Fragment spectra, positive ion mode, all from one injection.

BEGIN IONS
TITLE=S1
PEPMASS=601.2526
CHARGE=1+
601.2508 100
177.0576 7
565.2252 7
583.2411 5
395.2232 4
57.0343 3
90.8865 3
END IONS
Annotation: Formula only (level 4): ion C31H34FN8O2S+; adduct uncertain. Elutes at 91 s.
Fragment ions: m/z 601.2508 C31H34FN8O2S+ precursor; m/z 583.2411 C31H32FN8OS+ (loss of H2O); m/z 565.2252 C31H31N7O2S+•; m/z 177.0576 C8H6FN4+; m/z 57.0343 C3H5O+

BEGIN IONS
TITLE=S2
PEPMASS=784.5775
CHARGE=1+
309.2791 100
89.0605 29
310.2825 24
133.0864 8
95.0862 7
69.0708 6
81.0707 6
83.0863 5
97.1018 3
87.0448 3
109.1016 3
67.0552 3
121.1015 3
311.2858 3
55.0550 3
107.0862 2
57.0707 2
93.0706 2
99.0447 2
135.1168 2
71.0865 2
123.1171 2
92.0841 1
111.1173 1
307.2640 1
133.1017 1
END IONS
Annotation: Likely formula C40H78O13 ([M+NH4]+, ion C40H82NO13+). Estimated probability 0.97. Elutes at 851 s.
Fragment ions: m/z 309.2791 C20H37O2+; m/z 133.0864 C6H13O3+; m/z 95.0862 C7H11+; m/z 89.0605 C4H9O2+; m/z 83.0863 C6H11+; m/z 81.0707 C6H9+; m/z 69.0708 C5H9+
Structure candidates for C40H78O13 [M+NH4]+, most likely first: CCCCCCCCC=CCCCCCCCC(=O)OCCOCCOCCOCCOCCOCCOCCOCCOCCOCCOCCO (in silico), p=0.20; other, p=0.80

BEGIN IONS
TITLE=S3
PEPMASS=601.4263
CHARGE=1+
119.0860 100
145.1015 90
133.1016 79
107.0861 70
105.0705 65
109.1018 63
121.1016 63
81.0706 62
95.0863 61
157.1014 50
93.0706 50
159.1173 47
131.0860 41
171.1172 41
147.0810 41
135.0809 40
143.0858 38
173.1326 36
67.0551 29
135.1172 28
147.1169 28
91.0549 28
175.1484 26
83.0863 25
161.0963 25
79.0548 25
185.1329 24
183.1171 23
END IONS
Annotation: The ion is C40H57O4+. Estimated probability 1.00. Elutes at 896 s.
Fragment ions: m/z 185.1329 C14H17+; m/z 183.1171 C14H15+; m/z 175.1484 C13H19+; m/z 173.1326 C13H17+; m/z 171.1172 C13H15+; m/z 161.0963 C11H13O+; m/z 159.1173 C12H15+; m/z 157.1014 C12H13+; m/z 147.1169 C11H15+; m/z 147.0810 C10H11O+; m/z 145.1015 C11H13+; m/z 143.0858 C11H11+; m/z 135.1172 C10H15+; m/z 135.0809 C9H11O+; m/z 133.1016 C10H13+; m/z 131.0860 C10H11+; m/z 119.0860 C9H11+; m/z 109.1018 C8H13+; m/z 107.0861 C8H11+; m/z 105.0705 C8H9+; m/z 95.0863 C7H11+; m/z 93.0706 C7H9+; m/z 91.0549 C7H7+; m/z 83.0863 C6H11+; m/z 81.0706 C6H9+; m/z 79.0548 C6H7+; m/z 67.0551 C5H7+

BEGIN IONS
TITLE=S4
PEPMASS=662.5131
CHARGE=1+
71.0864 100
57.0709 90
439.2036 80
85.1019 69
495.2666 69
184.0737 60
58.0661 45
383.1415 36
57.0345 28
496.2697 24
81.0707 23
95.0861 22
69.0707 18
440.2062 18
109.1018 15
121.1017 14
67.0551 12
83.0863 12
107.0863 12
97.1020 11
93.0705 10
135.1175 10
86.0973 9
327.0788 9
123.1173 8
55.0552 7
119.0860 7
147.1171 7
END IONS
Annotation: ether phosphatidylcholine; PC O-28:1; C36H72NO7P; [M+H]+. Elutes at 970 s.
Fragment ions: m/z 184.0737 C5H15NO4P+; m/z 147.1171 C11H15+; m/z 135.1175 C10H15+; m/z 123.1173 C9H15+; m/z 119.0860 C9H11+; m/z 109.1018 C8H13+; m/z 107.0863 C8H11+; m/z 97.1020 C7H13+; m/z 95.0861 C7H11+; m/z 93.0705 C7H9+; m/z 86.0973 C5H12N+; m/z 85.1019 C6H13+; m/z 83.0863 C6H11+; m/z 81.0707 C6H9+; m/z 71.0864 C5H11+; m/z 69.0707 C5H9+; m/z 67.0551 C5H7+; m/z 58.0661 C3H8N+; m/z 57.0709 C4H9+; m/z 57.0345 C3H5O+; m/z 55.0552 C4H7+

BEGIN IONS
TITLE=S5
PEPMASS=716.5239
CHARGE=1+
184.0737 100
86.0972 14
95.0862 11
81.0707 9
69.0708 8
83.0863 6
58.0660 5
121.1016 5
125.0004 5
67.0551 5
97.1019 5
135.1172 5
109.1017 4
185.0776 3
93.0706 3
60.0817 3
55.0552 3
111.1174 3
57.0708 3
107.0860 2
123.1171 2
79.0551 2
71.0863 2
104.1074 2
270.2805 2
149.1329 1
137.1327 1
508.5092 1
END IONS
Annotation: The ion is C39H75NO8P+. Class: Glycerophospholipids. Estimated probability 0.99. Elutes at 993 s.
Fragment ions: m/z 184.0737 C5H15NO4P+; m/z 135.1172 C10H15+; m/z 125.0004 C2H6O4P+; m/z 109.1017 C8H13+; m/z 97.1019 C7H13+; m/z 95.0862 C7H11+; m/z 86.0972 C5H12N+; m/z 83.0863 C6H11+; m/z 81.0707 C6H9+; m/z 69.0708 C5H9+; m/z 67.0551 C5H7+; m/z 58.0660 C3H8N+

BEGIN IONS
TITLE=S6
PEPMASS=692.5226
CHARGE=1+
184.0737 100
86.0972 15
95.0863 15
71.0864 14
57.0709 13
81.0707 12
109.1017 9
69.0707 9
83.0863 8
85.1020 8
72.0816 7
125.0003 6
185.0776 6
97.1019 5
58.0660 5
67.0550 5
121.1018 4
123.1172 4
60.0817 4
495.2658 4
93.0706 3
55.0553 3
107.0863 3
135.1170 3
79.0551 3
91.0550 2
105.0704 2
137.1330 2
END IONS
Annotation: [M+H]+ of PC 29:0, C37H74NO8P (rule-based lipid annotation). Only the total of carbons and double bonds is known. Elutes at 1002 s.
Fragment ions: m/z 184.0737 C5H15NO4P+; m/z 125.0003 C2H6O4P+; m/z 109.1017 C8H13+; m/z 97.1019 C7H13+; m/z 95.0863 C7H11+; m/z 86.0972 C5H12N+; m/z 85.1020 C6H13+; m/z 83.0863 C6H11+; m/z 81.0707 C6H9+; m/z 72.0816 C4H10N+; m/z 71.0864 C5H11+; m/z 69.0707 C5H9+; m/z 67.0550 C5H7+; m/z 58.0660 C3H8N+; m/z 57.0709 C4H9+

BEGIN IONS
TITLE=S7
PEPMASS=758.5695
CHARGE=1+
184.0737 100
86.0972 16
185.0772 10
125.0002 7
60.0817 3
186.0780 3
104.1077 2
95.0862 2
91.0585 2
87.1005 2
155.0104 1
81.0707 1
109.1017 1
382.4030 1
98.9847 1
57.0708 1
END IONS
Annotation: [M+H]+ of PC 34:2, C42H80NO8P (rule-based lipid annotation). Sum composition; the individual chains are not resolved. Elutes at 1005 s.
Fragment ions: m/z 184.0737 C5H15NO4P+; m/z 125.0002 C2H6O4P+; m/z 86.0972 C5H12N+

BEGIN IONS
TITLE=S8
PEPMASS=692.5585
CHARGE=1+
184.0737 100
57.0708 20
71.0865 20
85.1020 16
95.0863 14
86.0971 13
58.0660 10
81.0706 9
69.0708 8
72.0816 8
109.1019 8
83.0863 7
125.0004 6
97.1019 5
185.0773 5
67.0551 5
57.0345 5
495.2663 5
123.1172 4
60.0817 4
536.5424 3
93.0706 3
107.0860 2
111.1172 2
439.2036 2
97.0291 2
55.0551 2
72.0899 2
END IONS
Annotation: Level 3: PC O-30:0 | C38H78NO7P | [M+H]+. Elutes at 1023 s.
Fragment ions: m/z 184.0737 C5H15NO4P+; m/z 125.0004 C2H6O4P+; m/z 109.1019 C8H13+; m/z 97.1019 C7H13+; m/z 95.0863 C7H11+; m/z 86.0971 C5H12N+; m/z 85.1020 C6H13+; m/z 83.0863 C6H11+; m/z 81.0706 C6H9+; m/z 72.0816 C4H10N+; m/z 71.0865 C5H11+; m/z 69.0708 C5H9+; m/z 67.0551 C5H7+; m/z 58.0660 C3H8N+; m/z 57.0708 C4H9+; m/z 57.0345 C3H5O+

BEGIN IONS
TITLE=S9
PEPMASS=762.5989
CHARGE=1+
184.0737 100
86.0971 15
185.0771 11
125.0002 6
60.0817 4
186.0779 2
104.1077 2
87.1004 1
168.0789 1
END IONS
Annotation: Fragments are those of a phosphatidylcholine. Mass fits PC 34:0, C42H84NO8P, as [M+H]+. Sum composition; the individual chains are not resolved. Elutes at 1040 s.
Fragment ions: m/z 184.0737 C5H15NO4P+; m/z 125.0002 C2H6O4P+; m/z 86.0971 C5H12N+

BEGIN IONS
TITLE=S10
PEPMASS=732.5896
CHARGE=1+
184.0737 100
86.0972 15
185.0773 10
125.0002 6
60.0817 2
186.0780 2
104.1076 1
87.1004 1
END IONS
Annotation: ether phosphatidylcholine; PC O-33:1; C41H82NO7P; [M+H]+. Elutes at 1049 s.
Fragment ions: m/z 184.0737 C5H15NO4P+; m/z 125.0002 C2H6O4P+; m/z 86.0972 C5H12N+

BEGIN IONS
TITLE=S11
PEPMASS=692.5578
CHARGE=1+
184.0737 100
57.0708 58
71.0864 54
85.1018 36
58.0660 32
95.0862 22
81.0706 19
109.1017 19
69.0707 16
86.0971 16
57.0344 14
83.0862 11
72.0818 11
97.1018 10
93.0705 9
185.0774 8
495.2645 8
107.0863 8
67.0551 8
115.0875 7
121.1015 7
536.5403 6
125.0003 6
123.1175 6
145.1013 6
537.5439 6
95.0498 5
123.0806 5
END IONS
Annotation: Level 3: PC O-30:0 | C38H78NO7P | [M+H]+. Elutes at 1054 s.
Fragment ions: m/z 536.5403 C35H70NO2+ (loss of C3H9O5P); m/z 184.0737 C5H15NO4P+; m/z 145.1013 C11H13+; m/z 125.0003 C2H6O4P+; m/z 123.1175 C9H15+; m/z 123.0806 C8H11O+; m/z 109.1017 C8H13+; m/z 107.0863 C8H11+; m/z 97.1018 C7H13+; m/z 95.0862 C7H11+; m/z 95.0498 C6H7O+; m/z 93.0705 C7H9+; m/z 86.0971 C5H12N+; m/z 85.1018 C6H13+; m/z 83.0862 C6H11+; m/z 81.0706 C6H9+; m/z 72.0818 C4H10N+; m/z 71.0864 C5H11+; m/z 69.0707 C5H9+; m/z 67.0551 C5H7+; m/z 58.0660 C3H8N+; m/z 57.0708 C4H9+; m/z 57.0344 C3H5O+

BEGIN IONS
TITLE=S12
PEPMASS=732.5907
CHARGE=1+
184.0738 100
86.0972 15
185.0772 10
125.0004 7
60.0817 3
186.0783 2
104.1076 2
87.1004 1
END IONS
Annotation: Level 3: PC O-33:1 | C41H82NO7P | [M+H]+. Elutes at 1085 s.
Fragment ions: m/z 184.0738 C5H15NO4P+; m/z 125.0004 C2H6O4P+; m/z 86.0972 C5H12N+

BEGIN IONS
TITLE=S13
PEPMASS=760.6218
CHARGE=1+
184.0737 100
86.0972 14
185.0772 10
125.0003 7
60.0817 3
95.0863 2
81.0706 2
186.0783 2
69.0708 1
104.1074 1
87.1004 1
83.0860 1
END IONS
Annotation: ether phosphatidylcholine; PC O-35:1; C43H86NO7P; [M+H]+. Elutes at 1124 s.
Fragment ions: m/z 184.0737 C5H15NO4P+; m/z 125.0003 C2H6O4P+; m/z 86.0972 C5H12N+

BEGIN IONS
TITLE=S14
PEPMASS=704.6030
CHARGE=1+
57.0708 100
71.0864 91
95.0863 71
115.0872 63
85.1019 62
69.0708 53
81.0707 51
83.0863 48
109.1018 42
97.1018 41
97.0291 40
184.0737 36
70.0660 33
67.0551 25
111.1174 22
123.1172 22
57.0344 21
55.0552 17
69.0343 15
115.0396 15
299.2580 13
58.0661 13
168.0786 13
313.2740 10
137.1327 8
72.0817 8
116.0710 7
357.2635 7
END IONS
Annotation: The ion is best explained as C40H82NO8+. Elutes at 1148 s.
Fragment ions: m/z 357.2635 C20H37O5+; m/z 313.2740 C19H37O3+; m/z 299.2580 C18H35O3+; m/z 184.0737 C9H12O4+•; m/z 168.0786 C9H12O3+•; m/z 137.1327 C10H17+; m/z 123.1172 C9H15+; m/z 116.0710 C5H10NO2+; m/z 115.0396 C5H7O3+; m/z 111.1174 C8H15+; m/z 109.1018 C8H13+; m/z 97.1018 C7H13+; m/z 97.0291 C5H5O2+; m/z 95.0863 C7H11+; m/z 85.1019 C6H13+; m/z 83.0863 C6H11+; m/z 81.0707 C6H9+; m/z 72.0817 C4H10N+; m/z 71.0864 C5H11+; m/z 70.0660 C4H8N+; m/z 69.0708 C5H9+; m/z 69.0343 C4H5O+; m/z 67.0551 C5H7+; m/z 58.0661 C3H8N+; m/z 57.0708 C4H9+; m/z 57.0344 C3H5O+; m/z 55.0552 C4H7+

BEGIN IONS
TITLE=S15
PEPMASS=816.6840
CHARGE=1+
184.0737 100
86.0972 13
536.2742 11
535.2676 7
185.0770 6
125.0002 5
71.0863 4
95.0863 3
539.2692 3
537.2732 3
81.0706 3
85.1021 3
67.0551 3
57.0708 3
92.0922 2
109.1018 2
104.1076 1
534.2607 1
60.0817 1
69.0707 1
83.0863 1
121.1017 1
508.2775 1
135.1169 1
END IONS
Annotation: ether phosphatidylcholine; PC O-39:1; C47H94NO7P; [M+H]+. Sum composition; the individual chains are not resolved. Elutes at 1269 s.
Fragment ions: m/z 184.0737 C5H15NO4P+; m/z 125.0002 C2H6O4P+; m/z 86.0972 C5H12N+

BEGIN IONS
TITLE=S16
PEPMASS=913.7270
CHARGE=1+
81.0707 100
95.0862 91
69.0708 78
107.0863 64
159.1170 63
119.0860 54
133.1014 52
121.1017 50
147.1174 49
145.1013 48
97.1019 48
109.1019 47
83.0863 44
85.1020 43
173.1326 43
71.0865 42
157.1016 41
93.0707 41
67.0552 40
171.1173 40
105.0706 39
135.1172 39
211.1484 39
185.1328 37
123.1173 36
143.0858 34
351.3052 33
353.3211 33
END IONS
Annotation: The ion is C60H97O6+. Estimated probability 0.94. Elutes at 1291 s.
Fragment ions: m/z 353.3211 C26H41+; m/z 351.3052 C26H39+; m/z 211.1484 C16H19+; m/z 185.1328 C14H17+; m/z 173.1326 C13H17+; m/z 171.1173 C13H15+; m/z 159.1170 C12H15+; m/z 157.1016 C12H13+; m/z 147.1174 C11H15+; m/z 145.1013 C11H13+; m/z 143.0858 C11H11+; m/z 135.1172 C10H15+; m/z 133.1014 C10H13+; m/z 123.1173 C9H15+; m/z 119.0860 C9H11+; m/z 109.1019 C8H13+; m/z 107.0863 C8H11+; m/z 105.0706 C8H9+; m/z 97.1019 C7H13+; m/z 95.0862 C7H11+; m/z 93.0707 C7H9+; m/z 85.1020 C6H13+; m/z 83.0863 C6H11+; m/z 81.0707 C6H9+; m/z 71.0865 C5H11+; m/z 69.0708 C5H9+; m/z 67.0552 C5H7+

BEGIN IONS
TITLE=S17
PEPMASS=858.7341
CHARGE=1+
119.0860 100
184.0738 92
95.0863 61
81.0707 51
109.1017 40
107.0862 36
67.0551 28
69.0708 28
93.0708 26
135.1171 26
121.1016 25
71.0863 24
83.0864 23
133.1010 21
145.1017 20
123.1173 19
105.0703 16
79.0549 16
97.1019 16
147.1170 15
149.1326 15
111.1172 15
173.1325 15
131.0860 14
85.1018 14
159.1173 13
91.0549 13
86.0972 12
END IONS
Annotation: Level 3: PC O-42:1 | C50H100NO7P | [M+H]+. Elutes at 1320 s.
Fragment ions: m/z 184.0738 C5H15NO4P+; m/z 173.1325 C13H17+; m/z 159.1173 C12H15+; m/z 149.1326 C11H17+; m/z 147.1170 C11H15+; m/z 145.1017 C11H13+; m/z 135.1171 C10H15+; m/z 133.1010 C10H13+; m/z 131.0860 C10H11+; m/z 123.1173 C9H15+; m/z 119.0860 C9H11+; m/z 111.1172 C8H15+; m/z 109.1017 C8H13+; m/z 107.0862 C8H11+; m/z 105.0703 C8H9+; m/z 97.1019 C7H13+; m/z 95.0863 C7H11+; m/z 93.0708 C7H9+; m/z 91.0549 C7H7+; m/z 86.0972 C5H12N+; m/z 85.1018 C6H13+; m/z 83.0864 C6H11+; m/z 81.0707 C6H9+; m/z 79.0549 C6H7+; m/z 71.0863 C5H11+; m/z 69.0708 C5H9+; m/z 67.0551 C5H7+

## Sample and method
Species: Theonella swinhoei
Acquired on: Q Exactive
Preparation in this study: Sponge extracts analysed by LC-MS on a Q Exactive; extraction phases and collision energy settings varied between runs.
Extract: 3-phase extraction
Dataset: Theonella swinhoei (white chemotype)
Accession: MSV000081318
